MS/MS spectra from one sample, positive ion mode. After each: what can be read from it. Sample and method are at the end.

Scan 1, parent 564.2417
402.1867 [5] C17H28N3O8+ loss of C6H10O5
366.1390 [8] C14H24NO10+ loss of C9H14N2O3
275.0919 [2]
205.0906 [8]
204.0869 [100] C8H14NO5+
199.1079 [13] C9H15N2O3+
187.0796 [5]
186.0763 [61] C8H12NO4+
168.0657 [13] C8H10NO3+
144.0657 [36] C6H10NO3+
138.0551 [34] C7H8NO2+
127.0584 [3]
126.0551 [69] C6H8NO2+
98.0601 [6] C5H8NO+
97.0283 [4]
96.0444 [5] C5H6NO+
84.0445 [13] C4H6NO+
60.0449 [13] C2H6NO+
What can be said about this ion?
Ion C23H38N3O13+, likely [M+H]+ of C23H37N3O13; structure open. Likely class: Organooxygen compounds. Confidence 0.94. tR 0.5 min.

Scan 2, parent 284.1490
284.1489 [7] C14H22NO5+ precursor
267.1422 [18]
266.1387 [100] C14H20NO4+ loss of H2O
248.1282 [2]
239.1490 [2]
150.0916 [4]
146.0813 [13] C6H12NO3+ loss of C8H10O2
133.0861 [3]
128.0708 [2]
122.0682 [6]
121.0649 [70] C8H9O+ loss of C6H13NO4
99.0442 [2]
97.0651 [1]
93.0700 [2]
89.0599 [6] C4H9O2+ loss of C10H13NO3
72.0447 [1]
Annotation?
Ion C14H22NO5+, likely [M+H]+ of C14H21NO5; structure open. Confidence 0.91. tR 0.6 min.

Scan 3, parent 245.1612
245.1610 [100] C10H21N4O3+ precursor
228.1349 [23] C10H18N3O3+ loss of NH3
211.1089 [5]
200.1278 [8]
187.1174 [4]
186.1243 [7] C8H16N3O2+ loss of C2H5NO
186.1116 [49]
185.1286 [14] C9H17N2O2+ loss of CH4N2O
181.0976 [34] C9H13N2O2+ loss of CH8N2O
157.0972 [4] C7H13N2O2+ loss of C3H8N2O
144.1022 [6] C7H14NO2+ loss of C3H7N3O
121.0648 [5] C8H9O+ loss of C2H12N4O2
116.0706 [5] C5H10NO2+ loss of C5H11N3O
115.0865 [7] C5H11N2O+ loss of C5H10N2O2
112.0759 [11] C6H10NO+ loss of C4H11N3O2
95.0605 [7] C5H7N2+ loss of C5H14N2O3
71.0495 [9] C4H7O+ loss of C6H14N4O2
70.0655 [11] C4H8N+ loss of C6H13N3O3
What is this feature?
Ion C10H21N4O3+, likely [M+H]+ of C10H20N4O3; structure open. Likely class: Carboxylic acids and derivatives. Confidence 0.87. tR 0.6 min.
Chance of each structure for C10H20N4O3 [M+H]+: 0.15 CCOC(=O)C(CCCN=C(N)N)NC(C)=O; 0.85 none of these

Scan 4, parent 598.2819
366.1404 [22] C14H24NO10+
234.1530 [4]
233.1499 [83] C10H21N2O4+
205.0910 [12]
204.0869 [91] C8H14NO5+
187.1447 [13] C9H19N2O2+
186.0764 [69] C8H12NO4+
168.0660 [21] C8H10NO3+
144.0657 [43] C6H10NO3+
138.0552 [43] C7H8NO2+
132.1020 [10] C6H14NO2+
127.0585 [4]
126.0551 [100] C6H8NO2+
98.0603 [7] C5H8NO+
96.0446 [4]
84.0447 [22] C4H6NO+
74.0603 [15] C3H8NO+
60.0449 [15] C2H6NO+
Identity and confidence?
Ion C24H44N3O14+, likely [M+H]+ of C24H43N3O14; structure open. Confidence 1.00. tR 0.6 min.
Chance of each structure for C24H43N3O14 [M+H]+: 0.08 CCC(C)C(NC(=O)C(N)C(C)OC1OC(CO)C(O)C(OC2OC(CO)C(O)C(O)C2O)C1NC(C)=O)C(=O)O (in silico); 0.04 CC(=O)NC1C(OC(C)C(N)C(=O)NC(CC(C)C)C(=O)O)OC(CO)C(O)C1OC1OC(CO)C(O)C(O)C1O (in silico); 0.88 none of these

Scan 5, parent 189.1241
164.9845 [11]
143.1181 [79] C7H15N2O+ loss of CH2O2
132.1021 [59] C6H14NO2+ loss of C2H3NO
126.0551 [7] C6H8NO2+ loss of C2H9NO
125.0962 [9]
125.0600 [21] C7H9O2+ loss of CH8N2O
122.0684 [7]
121.0650 [78]
99.0444 [8] C5H7O2+ loss of C3H10N2O
97.1015 [8] C7H13+ loss of CH4N2O3
95.0494 [7] C6H7O+ loss of C2H10N2O2
86.0966 [100] C5H12N+ loss of C3H5NO3
84.0446 [9] C4H6NO+ loss of C4H11NO2
83.0495 [8] C5H7O+ loss of C3H10N2O2
81.0702 [17] C6H9+ loss of C2H8N2O3
75.0557 [22] C2H7N2O+ loss of C6H10O2
69.0704 [7] C5H9+ loss of C3H8N2O3
69.0452 [41] C3H5N2+ loss of C5H12O3
Identity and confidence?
Ion C8H17N2O3+, likely [M+H]+ of C8H16N2O3; structure open. Likely class: Carboxylic acids and derivatives. Confidence 0.97. tR 0.6 min.
Chance of each structure for C8H16N2O3 [M+H]+: 0.14 Gly-Ile, CCC(C)C(NC(=O)CN)C(=O)O; 0.04 Gly-Leu, CC(C)CC(NC(=O)CN)C(=O)O; 0.82 none of these

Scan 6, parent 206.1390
206.1389 [72] C9H20NO4+ precursor
188.1283 [39] C9H18NO3+ loss of H2O
181.9509 [7]
171.1019 [6] C9H15O3+ loss of H2O + NH3
170.1176 [17] C9H16NO2+ loss of 2 H2O
165.0340 [7]
163.9405 [11]
153.0910 [9] C9H13O2+ loss of 2 H2O + NH3
147.0806 [12]
121.0649 [8] C8H9O+ loss of CH11NO3
105.0337 [10] C7H5O+ loss of C2H15NO3
102.0551 [25] C4H8NO2+ loss of C5H12O2
101.0598 [16] C5H9O2+ loss of C4H11NO2
95.0491 [8] C6H7O+ loss of C3H13NO3
76.0760 [100] C3H10NO+ loss of C6H10O3
74.0240 [9] C2H4NO2+ loss of C7H16O2
73.0286 [11] C3H5O2+ loss of C6H15NO2
58.0656 [15] C3H8N+ loss of C6H12O4
Which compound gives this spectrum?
Composition C9H20NO4+; not identified further. Confidence 1.00. tR 0.7 min.

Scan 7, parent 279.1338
279.1337 [22] C14H19N2O4+ precursor
262.0747 [5]
260.1494 [4]
149.0237 [13] C8H5O3+ loss of C6H14N2O
147.0441 [5] C9H7O2+ loss of C5H12N2O2
137.0794 [7]
137.0599 [7]
136.0759 [95] C8H10NO+ loss of C6H9NO3
132.0655 [5]
126.0220 [17]
121.0648 [4] C8H9O+ loss of C6H10N2O3
120.0808 [4] C8H10N+ loss of C6H9NO4
117.0742 [5]
116.0707 [100] C5H10NO2+ loss of C9H9NO2
114.0552 [4] C5H8NO2+ loss of C9H11NO2
109.0650 [4]
86.0604 [5]
70.0655 [14] C4H8N+
What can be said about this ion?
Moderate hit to tyrosyl-proline, NC(Cc1ccc(O)cc1)C(=O)N1CCCC1C(=O)O; C14H18N2O4 as [M+H]+. The formula is firmer than the structure. Class: Organic acids and derivatives > Carboxylic acids and derivatives. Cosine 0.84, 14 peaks. tR 0.7 min.

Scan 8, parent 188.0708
188.0708 [34] C11H10NO2+ precursor
171.0653 [7]
170.1174 [5]
170.0602 [6] C11H8NO+ loss of H2O
163.9404 [6]
153.0549 [6]
153.0311 [12]
147.0635 [12]
146.0602 [100] C9H8NO+ loss of C2H2O
144.0810 [19] C10H10N+ loss of CO2
144.0255 [7]
143.0719 [4]
125.0597 [9]
123.0806 [6]
118.0652 [21] C8H8N+ loss of C3H2O2
111.0443 [5] C6H7O2+ loss of C5H3N
81.0700 [5]
55.9350 [5]
Which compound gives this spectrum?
Composition C11H10NO2+; not identified further. Confidence 0.99. tR 1.0 min.

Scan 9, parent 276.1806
276.1819 [45] C13H26NO5+ precursor
259.1154 [100]
241.1064 [11]
235.1698 [31]
235.0575 [8]
223.0970 [7]
217.1049 [7]
195.1016 [9] C11H15O3+ loss of C2H11NO2
193.0446 [7]
192.0397 [37]
181.0863 [10] C10H13O3+ loss of C3H13NO2
159.0286 [6]
157.0976 [11]
121.0648 [41] C8H9O+ loss of C5H17NO4
99.0806 [10] C6H11O+ loss of C7H15NO4
85.0286 [67] C4H5O2+ loss of C9H21NO3
81.0702 [27] C6H9+ loss of C7H17NO5
60.0813 [7] C3H10N+
Identity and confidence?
Level 3: CAR 6:0;O | C13H25NO5 | [M+H]+. tR 1.0 min.

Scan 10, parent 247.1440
247.1444 [100] C14H19N2O2+ precursor
224.9276 [6]
213.0765 [5]
188.0998 [7]
187.0966 [38]
185.1176 [6]
167.1071 [13] C10H15O2+ loss of C4H4N2
127.0867 [51] C6H11N2O+ loss of C8H8O
124.0871 [18]
122.0682 [7]
121.0649 [54] C8H9O+ loss of C6H10N2O
115.0752 [5] C6H11O2+ loss of C8H8N2
109.0761 [13] C6H9N2+ loss of C8H10O2
99.0442 [9] C5H7O2+ loss of C9H12N2
89.0235 [5]
88.0757 [9] C4H10NO+ loss of C10H9NO
85.0648 [9] C5H9O+ loss of C9H10N2O
69.0703 [5] C5H9+ loss of C9H10N2O2
Identity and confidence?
Composition C14H19N2O2+; not identified further. Confidence 0.92. tR 1.1 min.

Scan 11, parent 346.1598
257.1131 [8] C11H17N2O5+ loss of C3H7NO2
206.0846 [5]
205.0823 [74] C7H13N2O5+ loss of C7H11NO2
187.0714 [29] C7H11N2O4+ loss of C7H13NO3
170.0451 [27] C7H8NO4+ loss of C7H16N2O3
159.0766 [11] C6H11N2O3+ loss of C8H13NO4
151.0396 [7] C8H7O3+ loss of C6H17N3O4
149.0603 [5] C9H9O2+ loss of C5H15N3O5
145.0610 [15] C5H9N2O3+
143.0901 [5]
142.0865 [51] C7H12NO2+
124.0395 [17] C6H6NO2+
115.0949 [7]
114.0915 [100] C6H12NO+
90.0552 [36] C3H8NO2+
88.0395 [31] C3H6NO2+
86.0965 [7] C5H12N+
72.0812 [48] C4H10N+
Identity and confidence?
Ion C14H24N3O7+, likely [M+H]+ of C14H23N3O7; structure open. Likely class: Polypeptides. Confidence 0.98. tR 1.4 min.
Chance of each structure for C14H23N3O7 [M+H]+: 0.22 CC(=O)NC(C(=O)NC(CC(=O)O)C(=O)NC(C)C(=O)O)C(C)C (in silico); 0.03 CC(=O)NC(C(=O)NC(C)C(=O)NC(CC(=O)O)C(=O)O)C(C)C; 0.75 none of these

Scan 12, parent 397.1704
307.1027 [5] C12H19O9+ loss of C4H10O2
259.1172 [10] C12H19O6+ loss of C4H10O5
187.0611 [8] C8H11O5+
163.0604 [38] C6H11O5+
145.0496 [49] C6H9O4+
128.0427 [6]
127.0391 [100] C6H7O3+
109.0288 [12] C6H5O2+
104.0424 [2]
103.0391 [80] C4H7O3+
101.0597 [4]
99.0442 [13] C5H7O2+
97.0285 [16] C5H5O2+
86.0321 [2]
85.0286 [61] C4H5O2+
81.0337 [7] C5H5O+
73.0651 [9] C4H9O+
69.0340 [6] C4H5O+
Best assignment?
Ion C16H29O11+, likely [M+H]+ of C16H28O11; structure open. Confidence 0.97. tR 1.4 min.

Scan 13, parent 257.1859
257.1860 [100] C13H25N2O3+ precursor
240.1592 [1] C13H22NO3+ loss of NH3
240.1234 [1]
239.1760 [1] C13H23N2O2+ loss of H2O
239.1476 [2]
212.1839 [2]
211.1807 [17] C12H23N2O+ loss of CH2O2
135.0806 [1] C9H11O+ loss of C4H14N2O2
133.0861 [3]
130.0499 [1] C5H8NO3+ loss of C8H17N
111.0806 [2] C7H11O+ loss of C6H14N2O2
109.0650 [1] C7H9O+ loss of C6H16N2O2
99.0438 [1] C5H7O2+ loss of C8H18N2O
95.0493 [1] C6H7O+ loss of C7H18N2O2
89.0600 [4]
86.0967 [2] C5H12N+ loss of C8H13NO3
84.0445 [2] C4H6NO+ loss of C9H19NO2
70.0655 [1] C4H8N+ loss of C9H17NO3
Annotation?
Ion C13H25N2O3+, likely [M+H]+ of C13H24N2O3; structure open. Confidence 0.80. tR 1.4 min.
Chance of each structure for C13H24N2O3 [M+H]+: 0.11 2-amino-6-(cyclohexanecarbonylamino)hexanoic acid, NC(CCCCNC(=O)C1CCCCC1)C(=O)O; 0.03 CCCCCC=CCNC(CCC(N)=O)C(=O)O; 0.86 none of these

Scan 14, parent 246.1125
246.1125 [39] C14H16NO3+ precursor
227.1176 [3]
223.0560 [4]
211.0960 [3]
187.0969 [6]
136.0758 [5] C8H10NO+ loss of C6H6O2
132.0292 [3]
127.0586 [3]
126.0551 [49] C6H8NO2+ loss of C8H8O
125.0711 [5]
124.0871 [6]
122.0682 [11]
121.0649 [100] C8H9O+ loss of C6H7NO2
93.0700 [5] C7H9+ loss of C7H7NO3
91.0542 [3]
85.0286 [26] C4H5O2+ loss of C10H11NO
84.0445 [2]
60.0813 [3]
Which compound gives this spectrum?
Composition C14H16NO3+; not identified further. Confidence 0.99. tR 1.6 min.

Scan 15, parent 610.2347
494.2556 [16]
476.2473 [27]
464.2479 [26]
459.2396 [11]
458.2355 [31]
446.2362 [13]
351.2314 [20] C24H31O2+
339.2324 [11] C23H31O2+
334.2243 [16]
333.2213 [52] C24H29O+
332.2097 [12] C17H34NOS2+
322.2256 [10]
321.2209 [32] C23H29O+
315.2102 [20] C24H27+
223.1492 [15] C17H19+
209.1330 [18] C16H17+
208.0649 [16] C7H14NO4S+
126.0221 [100] C2H8NO3S+
Which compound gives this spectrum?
Ion C26H44NO11S2+, likely [M+H]+ of C26H43NO11S2; structure open. Likely class: Steroids and steroid derivatives. Confidence 0.92. tR 1.6 min.

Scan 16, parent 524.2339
281.1014 [12] C14H17O6+
263.0918 [5] C14H15O5+
251.0919 [5] C13H15O5+
227.0912 [13] C11H15O5+
209.0810 [21] C11H13O4+
197.0809 [9] C10H13O4+
196.1053 [8]
195.1017 [70] C11H15O3+
194.0577 [6]
186.0847 [10]
185.0810 [100] C9H13O4+
167.0704 [9] C9H11O3+
163.0755 [8]
153.0547 [13] C8H9O3+
133.0497 [7] C5H9O4+
115.0391 [10] C5H7O3+
97.0285 [9] C5H5O2+
85.0286 [5] C4H5O2+
Which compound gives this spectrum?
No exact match. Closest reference: Kelampayoside A, COc1cc(OC2OC(COC3OCC(O)(CO)C3O)C(O)C(O)C2O)cc(OC)c1OC ([M+NH4]+ 496.2025), shifted by +28.0313 (+C2H4). (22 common, 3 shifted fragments) Ion C22H38NO13+, neutral C22H34O13. The scaffold is a hypothesis. tR 1.7 min.

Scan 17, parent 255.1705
255.1706 [34] C13H23N2O3+ precursor
239.1490 [2]
238.1634 [16]
237.1601 [100] C13H21N2O2+ loss of H2O
220.1532 [2]
219.1498 [17] C13H19N2O+ loss of 2 H2O
192.1581 [6]
191.1545 [39] C12H19N2+ loss of CH2O2 + H2O
177.0912 [1]
133.0861 [2]
123.0806 [1]
109.0647 [1]
89.0599 [3]
87.0442 [3]
70.0655 [1]
What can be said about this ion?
Best ion formula, uncertain: C13H23N2O3+. Confidence 0.85. tR 1.7 min.

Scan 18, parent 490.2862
473.2592 [9] C20H41O12+ loss of NH3
455.2491 [5] C20H39O11+ loss of H2O + NH3
328.2052 [3]
327.2014 [21] C14H31O8+ loss of C6H13NO4
283.1747 [4]
177.1123 [15] C8H17O4+
173.0811 [7] C8H13O4+
147.0653 [6] C6H11O4+
133.0861 [65] C6H13O3+
129.0547 [14] C6H9O3+
111.0441 [12] C6H7O2+
99.0441 [5] C5H7O2+
90.0632 [4]
89.0599 [100] C4H9O2+
87.0443 [16] C4H7O2+
85.0285 [4] C4H5O2+
83.0494 [5] C5H7O+
69.0339 [21] C4H5O+
What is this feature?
Ion C20H44NO12+, likely [M+NH4]+ of C20H40O12; structure open. Likely class: Organooxygen compounds. Confidence 0.98. tR 1.7 min.

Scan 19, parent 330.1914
330.1909 [100] C16H28NO6+ precursor
254.1177 [33]
253.1082 [12] C13H17O5+ loss of C3H11NO
239.1181 [8]
185.1654 [8]
169.0862 [15] C9H13O3+ loss of C7H15NO3
151.0756 [58] C9H11O2+ loss of C7H17NO4
130.1227 [7] C7H16NO+
123.0806 [58] C8H11O+
105.0700 [11] C8H9+
95.0857 [16] C7H11+
89.0600 [8] C4H9O2+
86.0966 [13] C5H12N+
85.0287 [73] C4H5O2+
81.0702 [11] C6H9+
73.0288 [7] C3H5O2+
72.0812 [7] C4H10N+
60.0813 [21] C3H10N+
What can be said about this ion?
acylcarnitine; CAR 9:2;O2; C16H27NO6; [M+H]+. tR 1.8 min.

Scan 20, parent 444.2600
444.2594 [27] C22H38NO8+ precursor
283.1649 [12]
265.1434 [100] C15H21O4+ loss of C7H17NO4
247.1330 [25]
229.1228 [8] C15H17O2+
217.1224 [7] C14H17O2+
199.1119 [7] C14H15O+
193.0861 [20] C11H13O3+
187.1120 [9] C13H15O+
175.0753 [9] C11H11O2+
159.1170 [7] C12H15+
159.0809 [6] C11H11O+
145.1014 [7] C11H13+
119.0857 [6] C9H11+
111.0442 [12] C6H7O2+
105.0700 [6] C8H9+
103.0391 [14] C4H7O3+
85.0286 [7] C4H5O2+
Which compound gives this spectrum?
Ion C22H38NO8+, likely [M+NH4]+ of C22H34O8; structure open. Confidence 0.91. tR 1.8 min.

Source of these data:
Source: Homo sapiens
Instrument: Q Exactive
Time: day 6
Method: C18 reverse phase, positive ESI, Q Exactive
Material: feces
Extract: ethanol-water (9:1)
MassIVE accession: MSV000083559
